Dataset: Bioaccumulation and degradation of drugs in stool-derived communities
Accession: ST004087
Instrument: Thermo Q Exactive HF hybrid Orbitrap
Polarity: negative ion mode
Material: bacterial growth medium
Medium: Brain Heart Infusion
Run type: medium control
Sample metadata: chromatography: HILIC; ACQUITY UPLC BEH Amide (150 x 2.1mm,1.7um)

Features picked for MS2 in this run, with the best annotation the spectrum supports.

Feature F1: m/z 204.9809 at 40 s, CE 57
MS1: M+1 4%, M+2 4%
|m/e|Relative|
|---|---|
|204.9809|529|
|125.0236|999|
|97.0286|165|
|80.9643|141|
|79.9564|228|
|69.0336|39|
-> Ion formula probably C6H5O6S-.
Peak assignments: m/z 80.9643 HO3S-; m/z 97.0286 C5H5O2-; m/z 125.0236 C6H5O3-; m/z 204.9809 C6H5O6S- precursor
Possible structures for C6H6O6S [M-H]- (probability): 3-Hydroxy-2-methyl-4-pyrone sulfate, Cc1occc(=O)c1OS(=O)(=O)O: 0.30; not listed: 0.70

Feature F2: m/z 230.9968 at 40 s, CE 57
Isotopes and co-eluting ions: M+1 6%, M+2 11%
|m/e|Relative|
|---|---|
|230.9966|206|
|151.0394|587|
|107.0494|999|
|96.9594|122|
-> C8H7O6S-; most likely C8H8O6S as [M-H]-. No structure assigned. Likely class: Organic sulfuric acids and derivatives.
Peak assignments: m/z 96.9594 HO4S-; m/z 107.0494 C7H7O-; m/z 151.0394 C8H7O3-; m/z 230.9966 C8H7O6S- precursor

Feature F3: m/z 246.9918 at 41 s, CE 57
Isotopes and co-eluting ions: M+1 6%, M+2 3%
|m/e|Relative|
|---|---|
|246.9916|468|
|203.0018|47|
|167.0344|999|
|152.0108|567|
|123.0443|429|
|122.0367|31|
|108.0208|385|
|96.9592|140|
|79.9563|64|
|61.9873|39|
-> C8H7O7S-; most likely C8H8O7S as [M-H]-. No structure assigned. Likely class: Benzene and substituted derivatives.
Peak assignments: m/z 96.9592 HO4S-; m/z 123.0443 C7H7O2-; m/z 167.0344 C8H7O4-; m/z 203.0018 C7H7O5S-; m/z 246.9916 C8H7O7S- precursor
Possible structures for C8H8O7S [M-H]- (probability): vanillic acid sulfateacid lactone, COc1cc(C(=O)O)ccc1OS(=O)(=O)O: 0.19; 4-methoxy-3-(sulfooxy)benzoic acid, COc1ccc(C(=O)O)cc1OS(=O)(=O)O: 0.16; not listed: 0.65

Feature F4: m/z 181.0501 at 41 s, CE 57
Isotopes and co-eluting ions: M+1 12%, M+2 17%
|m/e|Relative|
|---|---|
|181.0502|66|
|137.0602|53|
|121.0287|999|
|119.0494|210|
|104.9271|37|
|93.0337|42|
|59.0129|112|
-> Composition C9H9O4-; not identified further.
Peak assignments: m/z 59.0129 C2H3O2-; m/z 93.0337 C6H5O-; m/z 119.0494 C8H7O-; m/z 121.0287 C7H5O2-; m/z 137.0602 C8H9O2-; m/z 181.0502 C9H9O4- precursor

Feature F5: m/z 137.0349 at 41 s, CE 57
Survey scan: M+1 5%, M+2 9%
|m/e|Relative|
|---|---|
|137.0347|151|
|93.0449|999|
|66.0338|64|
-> C6H5N2O2-; most likely C6H6N2O2 as [M-H]-. No structure assigned.
Peak assignments: m/z 66.0338 C4H4N-; m/z 93.0449 C5H5N2-; m/z 137.0347 C6H5N2O2- precursor
Possible structures for C6H6N2O2 [M-H]- (probability): 2-aminonicotinic acid, Nc1ncccc1C(=O)O: 0.31; Urocanic acid, O=C(O)C=Cc1cnc[nH]1: 0.06; 6-aminonicotinic acid, Nc1ccc(C(=O)O)cn1: 0.05; not listed: 0.58

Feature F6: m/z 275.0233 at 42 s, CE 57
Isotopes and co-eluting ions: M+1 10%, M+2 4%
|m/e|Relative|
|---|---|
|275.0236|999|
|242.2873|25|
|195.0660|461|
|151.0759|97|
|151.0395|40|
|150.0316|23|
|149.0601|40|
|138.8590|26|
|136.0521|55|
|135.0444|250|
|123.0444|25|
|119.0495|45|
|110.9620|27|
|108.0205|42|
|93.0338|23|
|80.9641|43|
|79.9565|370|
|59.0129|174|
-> C10H12O7S, [M-H]-: Dihydro-ferulic acid sulfate or an isomer (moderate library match). COc1cc(CCC(=O)O)ccc1OS(=O)(=O)O. Class: Phenylpropanoids and polyketides / Phenylpropanoic acids.
Peak assignments: m/z 59.0129 C2H3O2-; m/z 80.9641 HO3S-; m/z 119.0495 C8H7O-; m/z 123.0444 C7H7O2-; m/z 135.0444 C8H7O2-; m/z 151.0395 C8H7O3-; m/z 151.0759 C9H11O2-; m/z 195.0660 C10H11O4-; m/z 275.0236 C10H11O7S- precursor

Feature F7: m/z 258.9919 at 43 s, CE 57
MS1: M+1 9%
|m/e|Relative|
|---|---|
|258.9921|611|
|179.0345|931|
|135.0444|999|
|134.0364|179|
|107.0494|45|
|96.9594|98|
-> C9H7O7S-; most likely C9H8O7S as [M-H]-. No structure assigned. Likely class: Cinnamic acids and derivatives.
Peak assignments: m/z 96.9594 HO4S-; m/z 107.0494 C7H7O-; m/z 135.0444 C8H7O2-; m/z 179.0345 C9H7O4-; m/z 258.9921 C9H7O7S- precursor
Possible structures for C9H8O7S [M-H]- (probability): caffeic acid 3-sulfate, O=C(O)C=Cc1ccc(O)c(OS(=O)(=O)O)c1: 0.12; Caffeic acid 4-O-sulfate, O=C(O)C=Cc1ccc(OS(=O)(=O)O)c(O)c1: 0.11; not listed: 0.77

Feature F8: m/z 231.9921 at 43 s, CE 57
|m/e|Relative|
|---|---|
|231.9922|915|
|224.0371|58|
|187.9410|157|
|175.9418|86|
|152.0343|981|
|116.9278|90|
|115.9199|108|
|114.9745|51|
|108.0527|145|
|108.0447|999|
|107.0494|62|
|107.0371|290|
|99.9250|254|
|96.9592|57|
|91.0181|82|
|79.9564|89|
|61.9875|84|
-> C7H6NO6S-; most likely C7H7NO6S as [M-H]-. No structure assigned.
Peak assignments: m/z 96.9592 HO4S-; m/z 108.0447 C6H6NO-; m/z 152.0343 C7H6NO3-; m/z 231.9922 C7H6NO6S- precursor
Possible structures for C7H7NO6S [M-H]- (probability): Nc1cc(C(=O)O)ccc1OS(=O)(=O)O (in silico): 0.06; 3-amino-2-hydroxy-5-sulfobenzoic acid, Nc1cc(S(=O)(=O)O)cc(C(=O)O)c1O: 0.06; Nc1ccc(C(=O)O)cc1OS(=O)(=O)O (in silico): 0.06; not listed: 0.82

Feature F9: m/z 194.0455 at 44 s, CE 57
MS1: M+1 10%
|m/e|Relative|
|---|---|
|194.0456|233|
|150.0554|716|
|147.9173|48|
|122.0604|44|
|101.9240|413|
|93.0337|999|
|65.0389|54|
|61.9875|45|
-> Composition C9H8NO4-; not identified further.
Peak assignments: m/z 65.0389 C5H5-; m/z 93.0337 C6H5O-; m/z 122.0604 C7H8NO-; m/z 150.0554 C8H8NO2-; m/z 194.0456 C9H8NO4- precursor

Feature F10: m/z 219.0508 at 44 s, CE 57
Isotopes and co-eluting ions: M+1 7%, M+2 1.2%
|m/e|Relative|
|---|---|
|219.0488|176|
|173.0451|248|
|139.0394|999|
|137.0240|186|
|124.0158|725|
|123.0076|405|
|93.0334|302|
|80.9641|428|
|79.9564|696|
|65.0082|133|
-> Composition C7H8N4NaO3-; not identified further. Another ion of the same compound would help confirm this.

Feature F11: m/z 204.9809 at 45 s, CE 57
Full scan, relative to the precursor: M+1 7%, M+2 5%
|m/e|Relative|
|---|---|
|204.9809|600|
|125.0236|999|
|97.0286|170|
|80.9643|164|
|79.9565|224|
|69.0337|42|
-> Ion formula probably C6H5O6S-.
Peak assignments: m/z 69.0337 C4H5O-; m/z 80.9643 HO3S-; m/z 97.0286 C5H5O2-; m/z 125.0236 C6H5O3-; m/z 204.9809 C6H5O6S- precursor
Possible structures for C6H6O6S [M-H]- (probability): 3-Hydroxy-2-methyl-4-pyrone sulfate, Cc1occc(=O)c1OS(=O)(=O)O: 0.30; not listed: 0.70

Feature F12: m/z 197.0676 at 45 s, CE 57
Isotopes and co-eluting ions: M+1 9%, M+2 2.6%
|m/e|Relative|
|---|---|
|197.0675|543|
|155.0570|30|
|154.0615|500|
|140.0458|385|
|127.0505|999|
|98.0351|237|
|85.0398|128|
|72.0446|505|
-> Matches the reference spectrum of 5-Acetylamino-6-amino-3-methyluracil. Formula C7H10N4O3, ion [M-H]-, structure CC(=O)Nc1c(N)[nH]c(=O)n(C)c1=O. Class: Organonitrogen compounds.
Peak assignments: m/z 72.0446 C3H6NO-; m/z 85.0398 C3H5N2O-; m/z 98.0351 C3H4N3O-; m/z 127.0505 C5H7N2O2-; m/z 140.0458 C5H6N3O2- from *c1c(N)[nH]c(=O)n(C)c1=O; m/z 154.0615 C6H8N3O2-; m/z 155.0570 C5H7N4O2-; m/z 197.0675 C7H9N4O3- precursor

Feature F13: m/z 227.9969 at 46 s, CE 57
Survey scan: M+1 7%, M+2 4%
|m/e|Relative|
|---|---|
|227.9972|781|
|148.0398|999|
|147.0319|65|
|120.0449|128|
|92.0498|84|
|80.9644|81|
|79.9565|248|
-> C8H6NO5S-; most likely C8H7NO5S as [M-H]-. No structure assigned.
Peak assignments: m/z 80.9644 HO3S-; m/z 92.0498 C6H6N-; m/z 120.0449 C7H6NO-; m/z 148.0398 C8H6NO2-; m/z 227.9972 C8H6NO5S- precursor
Possible structures for C8H7NO5S [M-H]- (probability): (2-oxo-1,3-dihydroindol-5-yl) hydrogen sulfate, O=C1Cc2cc(OS(=O)(=O)O)ccc2N1: 0.24; (5-hydroxy-1H-indol-6-yl) hydrogen sulfate, O=S(=O)(O)Oc1cc2[nH]ccc2cc1O: 0.06; 5,6-dihydroxyindole-1-sulfonic acid, O=S(=O)(O)n1ccc2cc(O)c(O)cc21: 0.05; not listed: 0.65

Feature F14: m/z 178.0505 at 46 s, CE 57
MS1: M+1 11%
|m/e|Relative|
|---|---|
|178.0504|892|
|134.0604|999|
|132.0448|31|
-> Composition C9H8NO3-; not identified further.
Peak assignments: m/z 134.0604 C8H8NO-; m/z 178.0504 C9H8NO3- precursor

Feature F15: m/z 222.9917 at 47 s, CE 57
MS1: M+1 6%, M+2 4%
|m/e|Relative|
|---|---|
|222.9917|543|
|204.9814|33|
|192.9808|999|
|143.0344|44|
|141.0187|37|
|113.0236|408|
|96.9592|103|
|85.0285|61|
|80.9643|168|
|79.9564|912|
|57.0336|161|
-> C6H7O7S-; most likely C6H8O7S as [M-H]-. No structure assigned.
Peak assignments: m/z 57.0336 C3H5O-; m/z 80.9643 HO3S-; m/z 85.0285 C4H5O2-; m/z 96.9592 HO4S-; m/z 113.0236 C5H5O3-; m/z 143.0344 C6H7O4-; m/z 192.9808 C5H5O6S-; m/z 222.9917 C6H7O7S- precursor

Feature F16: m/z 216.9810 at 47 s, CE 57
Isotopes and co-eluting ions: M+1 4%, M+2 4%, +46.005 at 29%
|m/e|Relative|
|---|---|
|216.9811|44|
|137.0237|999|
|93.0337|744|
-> Ion formula probably C7H5O6S-. Likely class: Organic sulfuric acids and derivatives.
Peak assignments: m/z 93.0337 C6H5O-; m/z 137.0237 C7H5O3-; m/z 216.9811 C7H5O6S- precursor
Possible structures for C7H6O6S [M-H]- (probability): 4-Hydroxybenzoic acid sulfate, O=C(O)c1ccc(OS(=O)(=O)O)cc1: 0.11; 3-Hydroxybenzoic acid sulfate, O=C(O)c1cccc(OS(=O)(=O)O)c1: 0.10; not listed: 0.79

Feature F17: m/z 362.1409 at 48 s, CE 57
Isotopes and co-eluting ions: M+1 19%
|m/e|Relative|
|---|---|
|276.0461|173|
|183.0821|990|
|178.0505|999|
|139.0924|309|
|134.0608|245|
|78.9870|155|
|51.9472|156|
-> Not annotated.

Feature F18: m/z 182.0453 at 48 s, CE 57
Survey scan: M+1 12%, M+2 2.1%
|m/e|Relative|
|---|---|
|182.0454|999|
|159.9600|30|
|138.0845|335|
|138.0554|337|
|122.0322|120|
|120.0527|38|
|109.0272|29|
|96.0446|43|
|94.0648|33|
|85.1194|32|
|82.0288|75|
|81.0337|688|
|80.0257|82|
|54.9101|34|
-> C8H8NO4-; most likely C8H9NO4 as [M-H]-. No structure assigned. Likely class: Carboxylic acids and derivatives.
Peak assignments: m/z 81.0337 C5H5O-; m/z 82.0288 C4H4NO-; m/z 94.0648 C6H8N-; m/z 96.0446 C5H6NO-; m/z 109.0272 C6H5O2-; m/z 138.0554 C7H8NO2-; m/z 182.0454 C8H8NO4- precursor
Possible structures for C8H9NO4 [M-H]- (probability): Dihydroxyphenylglycine, NC(C(=O)O)c1cc(O)cc(O)c1: 0.09; 2-(4-hydroxy-3-methyl-6-oxo-1H-pyridin-2-yl)acetic acid, Cc1c(O)cc(O)nc1CC(=O)O: 0.06; 2-[(5-methylfuran-2-carbonyl)amino]acetic acid, Cc1ccc(C(=O)NCC(=O)O)o1: 0.05; not listed: 0.80

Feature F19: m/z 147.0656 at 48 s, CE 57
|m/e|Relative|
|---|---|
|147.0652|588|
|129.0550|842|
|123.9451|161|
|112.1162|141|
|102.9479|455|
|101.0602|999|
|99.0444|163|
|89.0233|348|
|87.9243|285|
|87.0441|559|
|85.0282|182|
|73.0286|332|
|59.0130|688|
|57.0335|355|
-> Composition C6H11O4-; not identified further.
Peak assignments: m/z 57.0335 C3H5O-; m/z 59.0130 C2H3O2-; m/z 73.0286 C3H5O2-; m/z 85.0282 C4H5O2-; m/z 87.0441 C4H7O2-; m/z 89.0233 C3H5O3-; m/z 99.0444 C5H7O2-; m/z 101.0602 C5H9O2-; m/z 129.0550 C6H9O3-; m/z 147.0652 C6H11O4- precursor

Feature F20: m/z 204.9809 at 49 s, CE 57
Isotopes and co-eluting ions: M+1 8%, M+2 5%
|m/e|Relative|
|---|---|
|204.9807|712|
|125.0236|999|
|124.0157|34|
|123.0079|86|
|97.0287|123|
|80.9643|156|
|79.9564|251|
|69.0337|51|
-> Ion formula probably C6H5O6S-.
Peak assignments: m/z 69.0337 C4H5O-; m/z 80.9643 HO3S-; m/z 97.0287 C5H5O2-; m/z 125.0236 C6H5O3-; m/z 204.9807 C6H5O6S- precursor
Possible structures for C6H6O6S [M-H]- (probability): 3-Hydroxy-2-methyl-4-pyrone sulfate, Cc1occc(=O)c1OS(=O)(=O)O: 0.30; not listed: 0.70

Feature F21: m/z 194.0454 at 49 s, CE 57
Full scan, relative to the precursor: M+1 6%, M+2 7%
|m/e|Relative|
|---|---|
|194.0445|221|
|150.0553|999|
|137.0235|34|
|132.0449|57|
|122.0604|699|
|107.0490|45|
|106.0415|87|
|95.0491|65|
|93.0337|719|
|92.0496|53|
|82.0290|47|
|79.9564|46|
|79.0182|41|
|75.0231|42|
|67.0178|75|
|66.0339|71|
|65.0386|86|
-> Composition C9H8NO4-; not identified further.
Peak assignments: m/z 65.0386 C5H5-; m/z 66.0339 C4H4N-; m/z 67.0178 C4H3O-; m/z 79.0182 C5H3O-; m/z 82.0290 C4H4NO-; m/z 92.0496 C6H6N-; m/z 93.0337 C6H5O-; m/z 95.0491 C6H7O-; m/z 107.0490 C7H7O-; m/z 122.0604 C7H8NO-; m/z 132.0449 C8H6NO-; m/z 150.0553 C8H8NO2-; m/z 194.0445 C9H8NO4- precursor

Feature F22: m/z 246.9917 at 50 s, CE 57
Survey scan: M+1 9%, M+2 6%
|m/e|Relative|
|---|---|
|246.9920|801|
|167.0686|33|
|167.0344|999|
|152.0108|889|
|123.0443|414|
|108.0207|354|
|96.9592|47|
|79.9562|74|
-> C8H7O7S-; most likely C8H8O7S as [M-H]-. No structure assigned. Likely class: Benzene and substituted derivatives.
Peak assignments: m/z 96.9592 HO4S-; m/z 123.0443 C7H7O2-; m/z 167.0344 C8H7O4-; m/z 246.9920 C8H7O7S- precursor
Possible structures for C8H8O7S [M-H]- (probability): vanillic acid sulfateacid lactone, COc1cc(C(=O)O)ccc1OS(=O)(=O)O: 0.19; 4-methoxy-3-(sulfooxy)benzoic acid, COc1ccc(C(=O)O)cc1OS(=O)(=O)O: 0.16; not listed: 0.65

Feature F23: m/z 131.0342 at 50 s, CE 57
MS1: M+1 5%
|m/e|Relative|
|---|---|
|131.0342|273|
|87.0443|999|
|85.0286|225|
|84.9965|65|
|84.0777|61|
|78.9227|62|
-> Composition C5H7O4-; not identified further.
Peak assignments: m/z 85.0286 C4H5O2-; m/z 87.0443 C4H7O2-; m/z 131.0342 C5H7O4- precursor

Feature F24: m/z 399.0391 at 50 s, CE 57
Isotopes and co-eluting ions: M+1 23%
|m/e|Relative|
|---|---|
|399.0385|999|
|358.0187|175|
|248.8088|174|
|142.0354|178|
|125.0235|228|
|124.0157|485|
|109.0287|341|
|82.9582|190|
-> Unknown.

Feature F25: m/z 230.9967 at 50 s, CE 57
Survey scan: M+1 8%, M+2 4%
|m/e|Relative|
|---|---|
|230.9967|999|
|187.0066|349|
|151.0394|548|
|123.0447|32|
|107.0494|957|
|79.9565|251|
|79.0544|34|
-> C8H7O6S-; most likely C8H8O6S as [M-H]-. No structure assigned. Likely class: Organic sulfuric acids and derivatives.
Peak assignments: m/z 107.0494 C7H7O-; m/z 151.0394 C8H7O3-; m/z 187.0066 C7H7O4S-; m/z 230.9967 C8H7O6S- precursor

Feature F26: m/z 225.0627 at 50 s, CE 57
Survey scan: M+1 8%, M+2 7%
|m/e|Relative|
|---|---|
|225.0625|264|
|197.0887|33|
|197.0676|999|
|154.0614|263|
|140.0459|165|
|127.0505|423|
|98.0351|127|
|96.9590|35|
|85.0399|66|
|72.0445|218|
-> Composition C8H9N4O4-; not identified further. Likely class: Organonitrogen compounds.
Peak assignments: m/z 72.0445 C3H6NO-; m/z 85.0399 C3H5N2O-; m/z 98.0351 C3H4N3O-; m/z 127.0505 C5H7N2O2-; m/z 140.0459 C5H6N3O2-; m/z 154.0614 C6H8N3O2-; m/z 197.0676 C7H9N4O3-; m/z 225.0625 C8H9N4O4- precursor

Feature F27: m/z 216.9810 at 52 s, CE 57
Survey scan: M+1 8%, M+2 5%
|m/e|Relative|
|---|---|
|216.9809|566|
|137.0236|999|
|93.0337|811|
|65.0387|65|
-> Ion formula probably C7H5O6S-. Likely class: Organic sulfuric acids and derivatives.
Peak assignments: m/z 65.0387 C5H5-; m/z 93.0337 C6H5O-; m/z 137.0236 C7H5O3-; m/z 216.9809 C7H5O6S- precursor
Possible structures for C7H6O6S [M-H]- (probability): 4-Hydroxybenzoic acid sulfate, O=C(O)c1ccc(OS(=O)(=O)O)cc1: 0.11; 3-Hydroxybenzoic acid sulfate, O=C(O)c1cccc(OS(=O)(=O)O)c1: 0.10; not listed: 0.79

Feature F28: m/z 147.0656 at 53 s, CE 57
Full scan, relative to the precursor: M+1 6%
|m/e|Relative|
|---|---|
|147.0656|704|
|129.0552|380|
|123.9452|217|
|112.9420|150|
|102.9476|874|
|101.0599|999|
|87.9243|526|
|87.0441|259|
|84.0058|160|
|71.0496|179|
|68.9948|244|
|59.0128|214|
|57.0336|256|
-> Composition C6H11O4-; not identified further.
Peak assignments: m/z 57.0336 C3H5O-; m/z 59.0128 C2H3O2-; m/z 71.0496 C4H7O-; m/z 87.0441 C4H7O2-; m/z 101.0599 C5H9O2-; m/z 129.0552 C6H9O3-; m/z 147.0656 C6H11O4- precursor

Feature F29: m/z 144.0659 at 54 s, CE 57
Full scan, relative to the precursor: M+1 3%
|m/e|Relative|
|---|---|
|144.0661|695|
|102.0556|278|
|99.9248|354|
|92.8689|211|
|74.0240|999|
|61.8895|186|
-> Composition C6H10NO3-; not identified further.
Peak assignments: m/z 74.0240 C2H4NO2-; m/z 102.0556 C4H8NO2-; m/z 144.0661 C6H10NO3- precursor
